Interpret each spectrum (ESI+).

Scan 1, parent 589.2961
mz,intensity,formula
333.1796,37,C18H25N2O4+
343.1551,15,C21H19N4O+
346.1870,45,
347.1969,11,
348.2001,10,
464.2166,48,
465.2214,39,C28H33O6+ (loss of C5H8N4)
467.2206,8,C31H31O4+ (loss of C2H10N4O2)
587.2829,9,
589.3002,100,C33H41N4O6+ precursor
ID: Ion C33H41N4O6+, likely [M+H]+ of C33H40N4O6; structure open. Class: Tetrapyrroles and derivatives. Confidence 0.90. Eluted at 7.5 min.
Chance of each structure for C33H40N4O6 [M+H]+: CC=C1C(=Cc2[nH]c(C=C3N=C(CC4NC(=O)C(CC)=C4C)C(C)=C3CCC(=O)O)c(CCC(=O)O)c2C)NC(=O)C1C (in silico) 11%; not listed 89%

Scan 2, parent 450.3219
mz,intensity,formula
91.0488,4,
105.0646,4,
321.2610,6,C17H37O5+ (loss of C9H7N)
339.2669,17,C24H35O+ (loss of C2H9NO4)
340.2654,6,
414.3002,100,C26H40NO3+ (loss of 2 H2O)
415.2974,22,
416.2996,6,
432.3059,5,C26H42NO4+ (loss of H2O)
ID: glycodeoxycholic acid, C26H43NO5, [M+H]+, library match (level 2). SMILES CC(CCC(=O)NCC(=O)O)C1CCC2C3CCC4CC(O)CCC4(C)C3CC(O)C12C The spectrum does not separate it from Glycohyodeoxycholic acid (CC(CCC(=O)NCC(=O)O)C1CCC2C3CC(O)C4CC(O)CCC4(C)C3CCC12C). Belongs to Steroids and steroid derivatives. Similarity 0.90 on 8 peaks. Eluted at 8.4 min.

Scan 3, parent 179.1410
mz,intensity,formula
91.0456,42,
95.0496,100,C6H7O+ (loss of C6H12)
105.0994,32,
106.1101,17,
ID: Ion C12H19O+, likely [M+H]+ of C12H18O; structure open. Confidence 0.91. Eluted at 7.6 min.
Chance of each structure for C12H18O [M+H]+: Propofol, CC(C)c1cccc(C(C)C)c1O 18%; not listed 82%

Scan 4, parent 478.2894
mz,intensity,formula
98.9822,8,
107.0786,4,
124.0123,4,
302.0219,10,
306.2839,8,
337.2717,100,C21H37O3+ (loss of C2H8NO4P)
338.2788,14,C17H41NO3P+ (loss of C6H4O4)
339.2671,9,
346.0038,19,
414.9616,7,
ID: [M+H]+ of LPE 18:2, C23H44NO7P (rule-based lipid annotation). Eluted at 9.3 min.

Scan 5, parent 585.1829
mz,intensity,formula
114.0549,3,
132.0614,12,
160.0538,3,
293.0965,100,C10H17N2O8+
294.0971,14,
295.0948,3,
ID: The ion is C20H33N4O16+. Class: Carboxylic acids and derivatives. Confidence 0.98. Eluted at 1.8 min.

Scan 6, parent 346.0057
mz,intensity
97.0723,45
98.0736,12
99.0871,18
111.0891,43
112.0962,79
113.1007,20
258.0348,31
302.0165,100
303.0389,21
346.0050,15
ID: Not annotated. Eluted at 9.3 min.

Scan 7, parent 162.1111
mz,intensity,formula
85.0132,16,
102.0898,45,C5H12NO+ (loss of C2H4O2)
103.0393,100,C4H7O3+ (loss of C3H9N)
103.8637,5,
104.0438,10,
110.9702,14,
ID: The ion is C7H16NO3+. Class: Organonitrogen compounds. Confidence 1.00. Eluted at 1.2 min.

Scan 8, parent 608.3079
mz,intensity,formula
371.2273,5,C16H35O9+
415.2521,100,C18H39O10+ (loss of C6H11NO6)
416.2521,21,
608.3099,20,C24H50NO16+ precursor
ID: Ion C24H50NO16+, likely [M+NH4]+ of C24H46O16; structure open. Confidence 0.95. Eluted at 5.5 min.
Chance of each structure for C24H46O16 [M+NH4]+: O=C(O)C1OC(OCCOCCOCCOCCOCCOCCOCCOCCOCCO)C(O)C(O)C1O (in silico) 19%; not listed 81%

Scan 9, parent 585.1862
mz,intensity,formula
102.0459,4,
114.0529,20,
123.0542,4,C6H7N2O+
132.0667,14,C8H8N2+•
293.0970,100,C10H17N2O8+
294.1082,12,C13H16N3O5+
360.1866,3,
ID: The ion is C20H33N4O16+. Class: Carboxylic acids and derivatives. Confidence 0.98. Eluted at 2.8 min.

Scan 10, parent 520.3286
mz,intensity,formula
133.0865,15,
309.1923,4,
327.2002,4,C14H31O8+ (loss of C8H19NO4)
353.2191,4,
415.2503,8,C18H39O10+ (loss of C4H11NO2)
459.2740,9,
503.3033,100,C22H47O12+ (loss of NH3)
504.3058,22,
505.3130,4,
520.3274,14,C22H50NO12+ precursor
ID: The ion is C22H50NO12+. This ion alone may not settle the call. Confidence 0.93. Eluted at 5.8 min.

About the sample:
Species: Homo sapiens
MS platform: micrOTOF-Q II
Study design: Metabolomics and lipidomics of cells infected with SARS-CoV-2 to find biomarkers of the inflammatory condition.
Sample: method: HPLC-MS, micrOTOF-Q II
Title: Study on the metabolomics and lipidomics approach of cells infected by SARS-CoV-2 virus (Brazil)
Tags: mass spectrometry, metabolomics, lipidomics, SARS-CoV-2
Accession: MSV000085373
